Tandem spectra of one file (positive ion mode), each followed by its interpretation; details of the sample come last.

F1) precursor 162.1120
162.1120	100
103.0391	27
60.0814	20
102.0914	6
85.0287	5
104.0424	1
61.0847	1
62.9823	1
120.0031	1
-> The ion is C7H16NO3+. It comes off at 15 s.
Peaks:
- 162.1120 precursor
- 103.0391 C4H7O3+ (loss of C3H9N)
- 102.0914 C5H12NO+ (loss of C2H4O2)
- 85.0287 C4H5O2+ (loss of C3H11NO)
- 60.0814 C3H10N+ (loss of C4H6O3)

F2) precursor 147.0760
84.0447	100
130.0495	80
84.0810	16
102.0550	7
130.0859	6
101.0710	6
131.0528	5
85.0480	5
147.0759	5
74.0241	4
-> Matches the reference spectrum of Glutamine. Formula C5H10N2O3, ion [M+H]+, structure N=C(O)CCC(N)C(=O)O. (Organic acids and derivatives / Carboxylic acids and derivatives). It comes off at 15 s.
Peaks:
- 147.0759 precursor
- 130.0495 C5H8NO3+ (loss of NH3)
- 102.0550 C4H8NO2+ (loss of CH3NO)
- 101.0710 C4H9N2O+ (loss of CH2O2)
- 84.0447 C4H6NO+ (loss of CH5NO2)

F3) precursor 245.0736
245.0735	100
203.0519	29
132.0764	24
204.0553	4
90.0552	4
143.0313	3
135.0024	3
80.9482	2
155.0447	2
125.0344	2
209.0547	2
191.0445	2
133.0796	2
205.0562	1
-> Likely formula C7H14N2O6 ([M+Na]+, ion C7H14N2NaO6+). Class: Organooxygen compounds. Another ion of the same compound would help confirm this. It comes off at 17 s.
Peaks:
- 245.0735 precursor
- 203.0519 C6H12NaO6+ (loss of CH2N2)
- 155.0447 C6H7N2O3+ (loss of CH7NaO3)
- 143.0313 C4H8NaO4+ (loss of C3H6N2O2)
- 125.0344 C5H5N2O2+ (loss of C2H9NaO4)
- 90.0552 C3H8NO2+ (loss of C4H6NNaO4)

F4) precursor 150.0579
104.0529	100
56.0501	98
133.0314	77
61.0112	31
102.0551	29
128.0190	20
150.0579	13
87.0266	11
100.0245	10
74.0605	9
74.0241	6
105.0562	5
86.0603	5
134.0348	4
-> C5H11NO2S, seen as [M+H]+. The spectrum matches Methionine, C(N)(CCSC)C(=O)O (MSI level 2). (Organic acids and derivatives / Carboxylic acids and derivatives). It comes off at 17 s.
Peaks:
- 150.0579 precursor
- 133.0314 C5H9O2S+ (loss of NH3)
- 104.0529 C4H10NS+ (loss of CH2O2)
- 102.0551 C4H8NO2+ (loss of CH4S)
- 87.0266 C4H7S+ (loss of CH5NO2)
- 74.0605 C3H8NO+ (loss of C2H4OS)
- 74.0241 C2H4NO2+ (loss of C3H8S)
- 61.0112 C2H5S+ (loss of C3H7NO2)
- 56.0501 C3H6N+ (loss of C2H6O2S)

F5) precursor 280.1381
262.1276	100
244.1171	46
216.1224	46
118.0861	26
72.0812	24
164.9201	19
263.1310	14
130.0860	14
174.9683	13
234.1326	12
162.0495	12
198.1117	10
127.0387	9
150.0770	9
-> Likely formula C11H21NO7 ([M+H]+, ion C11H22NO7+). Class: Carboxylic acids and derivatives. It comes off at 18 s.
Structure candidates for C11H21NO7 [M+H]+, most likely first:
- 15% N-(1-Deoxy-1-fructosyl)valine, CC(C)C(NCC1(O)OC(CO)C(O)C1O)C(=O)O
- 8% CC(C)C(NCC(=O)C(O)C(O)C(O)CO)C(=O)O
- 7% N-(1-deoxy-fructopyranos-1-yl)-valine betaine, CC(C)C(NCC1(O)OCC(O)C(O)C1O)C(=O)O
- 70% none of these
Peaks:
- 262.1276 C11H20NO6+ (loss of H2O)
- 244.1171 C11H18NO5+ (loss of 2 H2O)
- 234.1326 C10H20NO5+ (loss of CH2O2)
- 216.1224 C10H18NO4+ (loss of CH2O2 + H2O)
- 198.1117 C10H16NO3+ (loss of CH6O4)
- 130.0860 C6H12NO2+ (loss of C5H10O5)
- 127.0387 C6H7O3+ (loss of C5H15NO4)
- 118.0861 C5H12NO2+ (loss of C6H10O5)
- 72.0812 C4H10N+

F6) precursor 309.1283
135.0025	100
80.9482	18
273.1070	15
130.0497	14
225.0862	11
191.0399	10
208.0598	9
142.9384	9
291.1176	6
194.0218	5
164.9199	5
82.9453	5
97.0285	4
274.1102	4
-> Likely formula C11H20N2O8 ([M+H]+, ion C11H21N2O8+). It comes off at 18 s.
Structure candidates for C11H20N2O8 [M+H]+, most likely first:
- 23% NC(=O)CCC(NCC(=O)C(O)C(O)C(O)CO)C(=O)O
- 77% none of these
Peaks:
- 291.1176 C11H19N2O7+ (loss of H2O)
- 273.1070 C11H17N2O6+ (loss of 2 H2O)
- 225.0862 C10H13N2O4+ (loss of CH8O4)
- 208.0598 C10H10NO4+ (loss of CH11NO4)
- 135.0025 C2H3N2O5+ (loss of C9H18O3)
- 130.0497 C5H8NO3+ (loss of C6H13NO5)
- 97.0285 C5H5O2+

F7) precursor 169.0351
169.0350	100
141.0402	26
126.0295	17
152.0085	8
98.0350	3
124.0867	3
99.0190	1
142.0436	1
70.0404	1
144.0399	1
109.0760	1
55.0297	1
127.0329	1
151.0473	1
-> [M+H]+ of Uric acid (C5H4N4O3); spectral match. O=c1[nH]c(=O)c2[nH]c(=O)[nH]c2[nH]1. Compound class: Organoheterocyclic compounds / Imidazopyrimidines. It comes off at 19 s.
Peaks:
- 169.0350 precursor
- 141.0402 C4H5N4O2+ (loss of CO)
- 126.0295 C4H4N3O2+ (loss of HNCO)
- 99.0190 C3H3N2O2+ (loss of C2H2N2O)
- 98.0350 C3H4N3O+ (loss of C2HNO2)

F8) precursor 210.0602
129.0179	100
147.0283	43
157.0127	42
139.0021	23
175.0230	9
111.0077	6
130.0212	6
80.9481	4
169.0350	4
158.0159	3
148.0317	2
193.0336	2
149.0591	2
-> Level 2: Citric acid | C6H8O7 | [M+NH4]+ | C(=O)(O)CC(O)(CC(=O)O)C(=O)O Isomers are not excluded. Compound class: Carboxylic acids and derivatives. It comes off at 20 s.
Peaks:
- 193.0336 C6H9O7+ (loss of NH3)
- 175.0230 C6H7O6+ (loss of H2O + NH3)
- 157.0127 C6H5O5+ (loss of 2 H2O + NH3)
- 147.0283 C5H7O5+ (loss of CH5NO2)
- 129.0179 C5H5O4+ (loss of CH7NO3)
- 111.0077 C5H3O3+ (loss of CH9NO4)

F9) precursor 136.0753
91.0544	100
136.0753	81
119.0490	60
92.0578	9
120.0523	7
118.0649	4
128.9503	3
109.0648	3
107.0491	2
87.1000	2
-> The ion is C8H10NO+. May be an in-source fragment. It comes off at 21 s.
Peaks:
- 136.0753 precursor
- 119.0490 C8H7O+ (loss of NH3)
- 118.0649 C8H8N+ (loss of H2O)
- 91.0544 C7H7+ (loss of CH3NO)

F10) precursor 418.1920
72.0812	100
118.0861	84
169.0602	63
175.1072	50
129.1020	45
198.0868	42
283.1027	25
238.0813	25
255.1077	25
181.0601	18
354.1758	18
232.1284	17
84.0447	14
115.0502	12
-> Likely formula C16H27N5O8 ([M+H]+, ion C16H28N5O8+). Class: Polypeptides. It comes off at 25 s.
Structure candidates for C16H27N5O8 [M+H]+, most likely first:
- 21% CC(C)C(NC(=O)CNC(=O)CNC(=O)CNC(=O)C(N)CCC(=O)O)C(=O)O (in silico)
- 79% none of these
Peaks:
- 354.1758 C15H24N5O5+ (loss of CH2O2 + H2O)
- 283.1027 C11H15N4O5+ (loss of C5H13NO3)
- 238.0813 C10H12N3O4+ (loss of C6H16N2O4)
- 232.1284 C9H18N3O4+ (loss of C7H10N2O4)
- 198.0868 C8H12N3O3+
- 181.0601 C8H9N2O3+
- 175.1072 C7H15N2O3+
- 169.0602 C7H9N2O3+
- 129.1020 C6H13N2O+
- 118.0861 C5H12NO2+
- 115.0502 C4H7N2O2+
- 84.0447 C4H6NO+
- 72.0812 C4H10N+

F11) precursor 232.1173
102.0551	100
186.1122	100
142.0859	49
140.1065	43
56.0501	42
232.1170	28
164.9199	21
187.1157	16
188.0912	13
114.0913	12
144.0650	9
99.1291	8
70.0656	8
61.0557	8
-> Likely formula C10H17NO5 ([M+H]+, ion C10H18NO5+). Class: Carboxylic acids and derivatives. It comes off at 28 s.
Peaks:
- 232.1170 precursor
- 188.0912 C8H14NO4+ (loss of C2H4O)
- 186.1122 C9H16NO3+ (loss of CH2O2)
- 144.0650 C6H10NO3+ (loss of C4H8O2)
- 142.0859 C7H12NO2+ (loss of C3H6O3)
- 140.1065 C8H14NO+ (loss of C2H4O4)
- 114.0913 C6H12NO+ (loss of C4H6O4)
- 102.0551 C4H8NO2+ (loss of C6H10O3)
- 70.0656 C4H8N+ (loss of C6H10O5)
- 56.0501 C3H6N+ (loss of C7H12O5)

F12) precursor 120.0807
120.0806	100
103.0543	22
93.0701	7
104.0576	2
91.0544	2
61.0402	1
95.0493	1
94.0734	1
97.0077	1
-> The ion is C8H10N+. It comes off at 29 s.
Peaks:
- 120.0806 precursor
- 103.0543 C8H7+ (loss of NH3)
- 93.0701 C7H9+ (loss of HCN)
- 91.0544 C7H7+ (loss of CH3N)

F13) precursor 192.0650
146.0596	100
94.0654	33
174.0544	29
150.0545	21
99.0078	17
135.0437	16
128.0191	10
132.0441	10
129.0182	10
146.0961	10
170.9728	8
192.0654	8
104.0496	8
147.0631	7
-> The ion is C10H10NO3+. May be an in-source fragment. It comes off at 30 s.
Peaks:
- 192.0654 precursor
- 174.0544 C10H8NO2+ (loss of H2O)
- 150.0545 C8H8NO2+ (loss of C2H2O)
- 146.0596 C9H8NO+ (loss of CH2O2)
- 135.0437 C8H7O2+ (loss of C2H3NO)
- 132.0441 C8H6NO+ (loss of C2H4O2)
- 104.0496 C7H6N+ (loss of C3H4O3)
- 99.0078 C4H3O3+ (loss of C6H7N)
- 94.0654 C6H8N+ (loss of C4H2O3)

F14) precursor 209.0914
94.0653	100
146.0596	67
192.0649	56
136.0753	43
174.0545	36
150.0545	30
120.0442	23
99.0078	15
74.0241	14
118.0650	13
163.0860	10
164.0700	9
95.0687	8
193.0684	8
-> C10H12N2O3, seen as [M+H]+. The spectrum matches Kynurenine, Nc1ccccc1C(=O)CC(N)C(=O)O (MSI level 2). Isomers are not excluded. Compound class: Organic oxygen compounds / Organooxygen compounds. It comes off at 31 s.
Peaks:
- 192.0649 C10H10NO3+ (loss of NH3)
- 174.0545 C10H8NO2+ (loss of H2O + NH3)
- 164.0700 C9H10NO2+ (loss of CH3NO)
- 163.0860 C9H11N2O+ (loss of CH2O2)
- 150.0545 C8H8NO2+ (loss of C2H5NO)
- 146.0596 C9H8NO+ (loss of CH5NO2)
- 136.0753 C8H10NO+ from *CC(=O)c1ccccc1N
- 120.0442 C7H6NO+ from *C(=O)c1ccccc1N
- 118.0650 C8H8N+ (loss of C2H5NO3)
- 99.0078 C4H3O3+ (loss of C6H10N2)
- 94.0653 C6H8N+ from *c1ccccc1N
- 74.0241 C2H4NO2+ (loss of C8H9NO)

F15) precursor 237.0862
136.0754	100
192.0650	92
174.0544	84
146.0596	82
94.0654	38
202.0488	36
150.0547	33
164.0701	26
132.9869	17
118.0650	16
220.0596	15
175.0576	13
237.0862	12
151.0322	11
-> [M+H]+ of C11H12N2O4. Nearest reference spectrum Formylkynurenine, NC(CC(=O)c1ccccc1NC=O)C(=O)O; the fit is partial, so an isomer is as likely. Compound class: Organic oxygen compounds / Organooxygen compounds. It comes off at 33 s.
Peaks:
- 237.0862 precursor
- 220.0596 C11H10NO4+ (loss of NH3)
- 202.0488 C11H8NO3+ (loss of H2O + NH3)
- 192.0650 C10H10NO3+ (loss of CH3NO)
- 174.0544 C10H8NO2+ (loss of CH5NO2)
- 164.0701 C9H10NO2+ (loss of C2H3NO2)
- 150.0547 C8H8NO2+ (loss of C3H5NO2)
- 146.0596 C9H8NO+ (loss of C2H5NO3)
- 136.0754 C8H10NO+ (loss of C3H3NO3)
- 118.0650 C8H8N+ (loss of C3H5NO4)
- 94.0654 C6H8N+ (loss of C5H5NO4)

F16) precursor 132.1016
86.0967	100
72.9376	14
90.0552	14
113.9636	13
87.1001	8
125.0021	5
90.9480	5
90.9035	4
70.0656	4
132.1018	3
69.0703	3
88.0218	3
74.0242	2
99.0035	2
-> Likely formula C6H13NO2 ([M+H]+, ion C6H14NO2+). Class: Carboxylic acids and derivatives. It comes off at 33 s.
Structure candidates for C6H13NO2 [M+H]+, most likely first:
- 28% Leucine, CC(C)CC(N)C(=O)O
- 12% Isoleucine, CCC(C)C(N)C(=O)O
- 5% Norleucine, CCCCC(N)C(=O)O
- 55% none of these
Peaks:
- 132.1018 precursor
- 90.0552 C3H8NO2+ (loss of C3H6)
- 86.0967 C5H12N+ (loss of CH2O2)

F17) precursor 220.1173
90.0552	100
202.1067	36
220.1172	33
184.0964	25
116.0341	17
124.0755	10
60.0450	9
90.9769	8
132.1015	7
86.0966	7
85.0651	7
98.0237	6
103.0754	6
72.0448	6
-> Putatively pantothenic acid (C9H17NO5, [M+H]+): CC(C)(CO)C(O)C(=O)NCCC(=O)O. Class: Organic oxygen compounds > Organooxygen compounds. It comes off at 34 s.
Peaks:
- 220.1172 precursor
- 202.1067 C9H16NO4+ (loss of H2O)
- 184.0964 C9H14NO3+ (loss of 2 H2O)
- 124.0755 C7H10NO+ (loss of C2H8O4)
- 116.0341 C4H6NO3+ from *C(=O)NCCC(=O)O
- 103.0754 C5H11O2+ from *C(O)C(C)(C)CO
- 98.0237 C4H4NO2+ (loss of C5H14O3)
- 90.0552 C3H8NO2+ (loss of C6H10O3)
- 86.0966 C5H12N+ (loss of C4H6O5)
- 85.0651 C5H9O+ (loss of C4H9NO4)
- 72.0448 C3H6NO+ (loss of C6H12O4)

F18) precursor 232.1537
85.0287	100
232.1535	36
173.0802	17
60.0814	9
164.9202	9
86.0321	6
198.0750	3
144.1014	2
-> CAR 4:0, C11H21NO4, [M+H]+ (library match). The spectrum gives chain length, not branching or attachment site. (acylcarnitine). It comes off at 36 s.
Peaks:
- 232.1535 precursor
- 173.0802 C8H13O4+ (loss of C3H9N)
- 144.1014 C7H14NO2+ (loss of C4H8O2)
- 85.0287 C4H5O2+ (loss of C7H17NO2)
- 60.0814 C3H10N+ (loss of C8H12O4)

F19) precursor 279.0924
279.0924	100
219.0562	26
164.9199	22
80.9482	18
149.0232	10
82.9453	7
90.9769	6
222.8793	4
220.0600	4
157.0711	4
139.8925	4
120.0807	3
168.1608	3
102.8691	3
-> Unknown. It comes off at 46 s.

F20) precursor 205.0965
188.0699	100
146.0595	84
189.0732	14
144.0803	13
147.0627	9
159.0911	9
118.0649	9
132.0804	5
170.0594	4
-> [M+H]+ of Tryptophan (C11H12N2O2); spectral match. O=C(O)C(N)Cc1c[nH]c2ccccc12 Could also be O=C(O)CNCc1c[nH]c2ccccc12. Class: Organoheterocyclic compounds > Indoles and derivatives. It comes off at 59 s.
Peaks:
- 188.0699 C11H10NO2+ (loss of NH3)
- 170.0594 C11H8NO+ (loss of H2O + NH3)
- 159.0911 C10H11N2+ (loss of CH2O2)
- 146.0595 C9H8NO+ (loss of C2H5NO)
- 144.0803 C10H10N+ (loss of CH3NO2)
- 132.0804 C9H10N+ (loss of C2H3NO2)
- 118.0649 C8H8N+ (loss of C3H5NO2)

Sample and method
Organism: Homo sapiens
Acquired on: Q Exactive
Material: blood plasma
Study: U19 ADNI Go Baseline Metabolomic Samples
Keywords: plasma
MassIVE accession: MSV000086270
